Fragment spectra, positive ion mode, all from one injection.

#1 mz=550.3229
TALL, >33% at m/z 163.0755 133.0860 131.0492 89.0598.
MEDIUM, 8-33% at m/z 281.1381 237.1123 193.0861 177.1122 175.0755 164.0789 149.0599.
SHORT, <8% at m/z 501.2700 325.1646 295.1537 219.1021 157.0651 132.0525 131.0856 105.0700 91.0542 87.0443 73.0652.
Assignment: Peaks explained: 163.0755 C10H11O2+, 131.0492 C9H7O+, 89.0598 C4H9O2+. Likely formula C26H44O11 ([M+NH4]+, ion C26H48NO11+). Class: Benzene and substituted derivatives. Elutes at 174 s.

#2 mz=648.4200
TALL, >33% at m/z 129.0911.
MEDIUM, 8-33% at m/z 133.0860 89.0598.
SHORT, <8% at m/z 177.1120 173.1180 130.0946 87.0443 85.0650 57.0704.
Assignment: Fragments: 129.0911 C7H13O2+, 89.0598 C4H9O2+, 87.0443 C4H7O2+. Likely formula C29H58O14 ([M+NH4]+, ion C29H62NO14+). Elutes at 174 s.
Ranked candidates for C29H58O14 [M+NH4]+: 0.18 CCC(C)C(=O)OCCOCCOCCOCCOCCOCCOCCOCCOCCOCCOCCOCCO | 0.06 CC(C)CC(=O)OCCOCCOCCOCCOCCOCCOCCOCCOCCOCCOCCOCCO (in silico) | 0.05 CCCCC(=O)OCCOCCOCCOCCOCCOCCOCCOCCOCCOCCOCCOCCO (in silico) | 0.71 other

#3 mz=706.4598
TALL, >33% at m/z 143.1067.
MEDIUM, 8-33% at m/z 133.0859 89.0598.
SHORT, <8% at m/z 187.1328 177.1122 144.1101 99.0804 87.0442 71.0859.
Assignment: Main product ions: 143.1067 C8H15O2+, 89.0598 C4H9O2+. Likely formula C32H64O15 ([M+NH4]+, ion C32H68NO15+). Elutes at 188 s.
Ranked candidates for C32H64O15 [M+NH4]+: 0.18 CCCCCC(=O)OCCOCCOCCOCCOCCOCCOCCOCCOCCOCCOCCOCCOCCO (in silico) | 0.82 other

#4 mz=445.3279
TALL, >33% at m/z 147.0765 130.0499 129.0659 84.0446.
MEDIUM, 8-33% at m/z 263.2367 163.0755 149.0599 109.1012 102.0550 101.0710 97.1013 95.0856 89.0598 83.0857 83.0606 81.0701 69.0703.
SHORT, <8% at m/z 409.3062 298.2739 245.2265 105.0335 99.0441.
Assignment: Assigned ions: 147.0765 C5H11N2O3+, 130.0499 C5H8NO3+, 129.0659 C5H9N2O2+. Likely formula C23H44N2O6 ([M+H]+, ion C23H45N2O6+). Elutes at 198 s.

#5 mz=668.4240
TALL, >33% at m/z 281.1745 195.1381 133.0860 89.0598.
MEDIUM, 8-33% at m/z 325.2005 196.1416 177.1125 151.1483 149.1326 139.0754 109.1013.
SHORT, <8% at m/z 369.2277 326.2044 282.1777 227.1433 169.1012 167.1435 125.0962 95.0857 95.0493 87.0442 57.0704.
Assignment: Fragments: 281.1745 C16H25O4+, 195.1381 C12H19O2+, 89.0598 C4H9O2+. Likely formula C32H58O13 ([M+NH4]+, ion C32H62NO13+). Elutes at 204 s.

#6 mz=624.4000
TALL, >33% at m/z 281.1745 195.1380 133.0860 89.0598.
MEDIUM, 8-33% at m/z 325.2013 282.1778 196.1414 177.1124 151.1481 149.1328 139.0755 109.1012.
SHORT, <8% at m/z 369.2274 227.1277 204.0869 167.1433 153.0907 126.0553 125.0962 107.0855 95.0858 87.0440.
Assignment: Main product ions: 325.2013 C18H29O5+, 281.1745 C16H25O4+, 195.1380 C12H19O2+, 89.0598 C4H9O2+. Likely formula C30H54O12 ([M+NH4]+, ion C30H58NO12+). Elutes at 204 s.

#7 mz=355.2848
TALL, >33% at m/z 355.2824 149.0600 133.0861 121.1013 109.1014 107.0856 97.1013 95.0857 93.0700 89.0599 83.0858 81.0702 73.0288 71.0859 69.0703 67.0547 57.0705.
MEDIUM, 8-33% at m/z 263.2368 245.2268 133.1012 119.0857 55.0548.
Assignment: Assigned ions: 109.1014 C8H13+, 95.0857 C7H11+, 83.0858 C6H11+, 81.0702 C6H9+. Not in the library, but it fragments like MG 18:1 offset by -2.0157 = -H2. Ion C21H39O4+, neutral C21H38O4. The link is tentative. Elutes at 218 s.

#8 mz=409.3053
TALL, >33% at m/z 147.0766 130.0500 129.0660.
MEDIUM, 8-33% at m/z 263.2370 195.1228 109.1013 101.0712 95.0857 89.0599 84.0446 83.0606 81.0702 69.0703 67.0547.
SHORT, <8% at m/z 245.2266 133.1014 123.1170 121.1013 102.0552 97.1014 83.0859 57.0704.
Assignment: Assigned ions: 147.0766 C5H11N2O3+, 130.0500 C5H8NO3+, 129.0660 C5H9N2O2+. Likely formula C23H40N2O4 ([M+H]+, ion C23H41N2O4+). Elutes at 220 s.

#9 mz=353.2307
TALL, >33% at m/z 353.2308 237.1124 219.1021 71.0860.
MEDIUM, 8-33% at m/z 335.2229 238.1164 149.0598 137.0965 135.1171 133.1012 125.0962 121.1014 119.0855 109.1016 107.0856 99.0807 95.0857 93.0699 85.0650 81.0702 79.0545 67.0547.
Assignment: Peaks explained: 237.1124 C13H17O4+, 99.0807 C6H11O+, 71.0860 C5H11+. The ion is C20H33O5+. Elutes at 220 s.

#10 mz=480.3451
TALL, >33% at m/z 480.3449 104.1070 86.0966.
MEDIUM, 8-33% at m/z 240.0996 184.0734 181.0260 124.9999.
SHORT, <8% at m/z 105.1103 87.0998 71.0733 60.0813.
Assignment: Main product ions: 184.0734 C5H15NO4P+, 104.1070 C5H14NO+, 86.0966 C5H12N+. The ion is C24H51NO6P+. Elutes at 252 s.

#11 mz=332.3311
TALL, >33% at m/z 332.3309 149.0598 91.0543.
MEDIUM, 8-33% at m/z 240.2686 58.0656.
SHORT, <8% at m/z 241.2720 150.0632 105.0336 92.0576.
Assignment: Main product ions: 240.2686 C16H34N+, 91.0543 C7H7+, 58.0656 C3H8N+. The ion is C23H42N+. Elutes at 269 s.

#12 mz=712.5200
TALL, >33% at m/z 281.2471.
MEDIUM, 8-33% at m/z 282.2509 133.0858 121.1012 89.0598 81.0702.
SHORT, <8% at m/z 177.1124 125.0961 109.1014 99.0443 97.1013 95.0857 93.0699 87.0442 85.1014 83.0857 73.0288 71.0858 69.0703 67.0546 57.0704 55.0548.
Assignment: Main product ions: 281.2471 C18H33O2+, 89.0598 C4H9O2+. Likely formula C36H70O12 ([M+NH4]+, ion C36H74NO12+). Elutes at 295 s.
Ranked candidates for C36H70O12 [M+NH4]+: 0.07 CCCCCCC(O)CC=CCCCCCCCC(=O)OCCOCCOCCOCCOCCOCCOCCOCCOCCO (in silico) | 0.03 CCCCCCC=CCCCCCCCC(=O)OCCOCCOCCOCCOCCOCCOCCOCCOCCOCCO (in silico) | 0.90 other

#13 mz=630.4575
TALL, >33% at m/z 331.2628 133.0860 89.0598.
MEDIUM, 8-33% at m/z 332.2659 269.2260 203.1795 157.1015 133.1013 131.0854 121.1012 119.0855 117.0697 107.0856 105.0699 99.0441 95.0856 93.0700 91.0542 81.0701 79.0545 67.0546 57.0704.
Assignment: Main product ions: 331.2628 C22H35O2+, 269.2260 C20H29+, 203.1795 C15H23+, 119.0855 C9H11+, 99.0441 C5H7O2+, 91.0542 C7H7+. Likely formula C34H60O9 ([M+NH4]+, ion C34H64NO9+). Elutes at 301 s.
Ranked candidates for C34H60O9 [M+NH4]+: 0.18 CCCCCC=CCC=CCC=CCC=CCCCC(=O)OCCOCCOCCOCCOCCOCCOCCO (in silico) | 0.82 other

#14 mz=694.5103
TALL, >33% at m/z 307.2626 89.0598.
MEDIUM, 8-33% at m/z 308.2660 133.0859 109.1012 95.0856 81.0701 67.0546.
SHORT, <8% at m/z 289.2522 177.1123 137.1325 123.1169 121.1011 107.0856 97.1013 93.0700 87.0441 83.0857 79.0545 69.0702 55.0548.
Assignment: Fragment formulas: 307.2626 C20H35O2+, 109.1012 C8H13+, 95.0856 C7H11+, 89.0598 C4H9O2+, 81.0701 C6H9+, 67.0546 C5H7+. Likely formula C36H68O11 ([M+NH4]+, ion C36H72NO11+). Class: Fatty Acyls. Elutes at 302 s.
Ranked candidates for C36H68O11 [M+NH4]+: 0.22 CCCCCC=CCC=CCCCCCCCC(=O)OCCOCCOCCOCCOCCOCCOCCOCCOCCO (in silico) | 0.78 other

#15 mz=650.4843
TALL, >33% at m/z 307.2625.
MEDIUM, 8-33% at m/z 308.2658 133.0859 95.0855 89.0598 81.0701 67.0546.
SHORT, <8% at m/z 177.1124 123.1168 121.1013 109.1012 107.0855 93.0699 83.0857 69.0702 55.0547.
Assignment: Assigned ions: 307.2625 C20H35O2+, 109.1012 C8H13+, 95.0855 C7H11+, 81.0701 C6H9+, 69.0702 C5H9+, 67.0546 C5H7+. Likely formula C34H64O10 ([M+NH4]+, ion C34H68NO10+). Elutes at 303 s.
Ranked candidates for C34H64O10 [M+NH4]+: 0.19 CCCCCC=CCC=CCCCCCCCC(=O)OCCOCCOCCOCCOCCOCCOCCOCCO (in silico) | 0.81 other

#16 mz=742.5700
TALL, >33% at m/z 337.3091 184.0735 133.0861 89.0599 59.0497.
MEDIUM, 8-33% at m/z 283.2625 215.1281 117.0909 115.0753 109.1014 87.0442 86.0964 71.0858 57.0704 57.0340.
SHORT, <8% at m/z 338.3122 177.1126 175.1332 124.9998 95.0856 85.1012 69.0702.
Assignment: Main product ions: 337.3091 C22H41O2+, 283.2625 C18H35O2+, 184.0735 C5H15NO4P+, 59.0497 C3H7O+. Lipid: PC O-34:3 (C42H80NO7P, [M+H]+). Elutes at 310 s.

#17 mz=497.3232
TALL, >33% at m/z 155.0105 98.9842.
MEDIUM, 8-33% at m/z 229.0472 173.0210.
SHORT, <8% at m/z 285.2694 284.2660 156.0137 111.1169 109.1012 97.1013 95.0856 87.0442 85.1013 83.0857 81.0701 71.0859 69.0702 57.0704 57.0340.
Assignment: Lipid LPG O-18:1 (C24H49O8P, [M+H]+); chains and positions are not fixed. Elutes at 318 s.

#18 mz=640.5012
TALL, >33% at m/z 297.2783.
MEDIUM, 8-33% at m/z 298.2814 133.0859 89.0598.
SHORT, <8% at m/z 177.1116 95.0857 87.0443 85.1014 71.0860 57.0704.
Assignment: Likely formula C33H66O10 ([M+NH4]+, ion C33H70NO10+). Class: Fatty Acyls. Elutes at 326 s.
Ranked candidates for C33H66O10 [M+NH4]+: 0.19 CCCCCCCCCCCCCCCCC(=O)OCCOCCOCCOCCOCCOCCOCCOCCO (in silico) | 0.81 other

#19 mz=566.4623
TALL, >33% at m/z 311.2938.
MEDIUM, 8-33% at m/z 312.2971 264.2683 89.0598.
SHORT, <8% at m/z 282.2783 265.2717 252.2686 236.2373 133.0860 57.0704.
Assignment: The ion is C30H64NO8+. Elutes at 335 s.

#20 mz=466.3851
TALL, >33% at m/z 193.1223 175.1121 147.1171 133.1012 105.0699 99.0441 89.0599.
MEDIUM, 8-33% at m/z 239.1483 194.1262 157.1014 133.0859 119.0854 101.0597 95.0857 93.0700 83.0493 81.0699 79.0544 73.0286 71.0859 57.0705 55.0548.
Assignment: Peaks explained: 193.1223 C12H17O2+, 175.1121 C12H15O+, 157.1014 C12H13+, 147.1171 C11H15+, 105.0699 C8H9+, 99.0441 C5H7O2+. Likely formula C28H48O4 ([M+NH4]+, ion C28H52NO4+). Elutes at 350 s.

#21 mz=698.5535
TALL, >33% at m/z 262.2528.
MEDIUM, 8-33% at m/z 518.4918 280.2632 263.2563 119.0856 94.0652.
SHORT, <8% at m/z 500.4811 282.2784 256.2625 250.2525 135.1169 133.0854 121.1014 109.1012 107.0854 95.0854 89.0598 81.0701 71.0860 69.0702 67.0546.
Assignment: Assigned ions: 262.2528 C18H32N+, 119.0856 C9H11+. Likely formula C40H75NO8 ([M+H]+, ion C40H76NO8+). Class: Sphingolipids. Elutes at 357 s.

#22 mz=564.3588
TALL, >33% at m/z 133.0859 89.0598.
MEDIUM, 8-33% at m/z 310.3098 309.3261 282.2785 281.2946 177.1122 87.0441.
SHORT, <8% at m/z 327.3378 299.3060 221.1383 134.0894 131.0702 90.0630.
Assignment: The ion is C24H54NO13+. Elutes at 367 s.

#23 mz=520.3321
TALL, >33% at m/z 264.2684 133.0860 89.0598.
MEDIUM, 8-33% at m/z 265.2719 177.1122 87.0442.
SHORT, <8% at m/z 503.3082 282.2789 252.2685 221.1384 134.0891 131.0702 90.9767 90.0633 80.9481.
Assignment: Fragment formulas: 264.2684 C18H34N+, 177.1122 C8H17O4+, 89.0598 C4H9O2+, 87.0442 C4H7O2+. The ion is C22H50NO12+. Class: Organooxygen compounds. Elutes at 424 s.

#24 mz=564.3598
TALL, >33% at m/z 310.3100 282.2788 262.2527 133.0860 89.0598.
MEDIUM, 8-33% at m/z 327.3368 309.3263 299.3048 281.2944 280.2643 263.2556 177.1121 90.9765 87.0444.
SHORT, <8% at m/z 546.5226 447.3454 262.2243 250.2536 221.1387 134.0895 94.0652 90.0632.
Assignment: Fragment formulas: 262.2527 C18H32N+, 89.0598 C4H9O2+. The ion is C24H54NO13+. Class: Organooxygen compounds. Elutes at 439 s.

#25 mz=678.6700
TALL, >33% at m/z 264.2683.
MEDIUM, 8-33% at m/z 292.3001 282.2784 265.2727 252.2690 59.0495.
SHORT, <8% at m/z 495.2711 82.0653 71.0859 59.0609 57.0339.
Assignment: Fragment formulas: 292.3001 C20H38N+, 282.2784 C18H36NO+, 264.2683 C18H34N+, 59.0495 C3H7O+. Likely formula C44H87NO3 ([M+H]+, ion C44H88NO3+). Elutes at 442 s.

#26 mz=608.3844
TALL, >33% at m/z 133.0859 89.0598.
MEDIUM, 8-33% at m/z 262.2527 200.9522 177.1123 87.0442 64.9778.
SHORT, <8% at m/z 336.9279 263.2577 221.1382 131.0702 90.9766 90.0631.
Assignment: Assigned ions: 262.2527 C18H32N+, 200.9522 C2HO11+, 89.0598 C4H9O2+. The ion is C26H58NO14+. Class: Organooxygen compounds. Elutes at 460 s.

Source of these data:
Sample origin: Homo sapiens
MS platform: Q Exactive
Study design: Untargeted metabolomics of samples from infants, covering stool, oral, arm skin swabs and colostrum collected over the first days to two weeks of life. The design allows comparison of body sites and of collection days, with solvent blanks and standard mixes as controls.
Extract: ethanol-water (9:1)
Method: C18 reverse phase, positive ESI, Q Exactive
Time: day 7
Material: feces
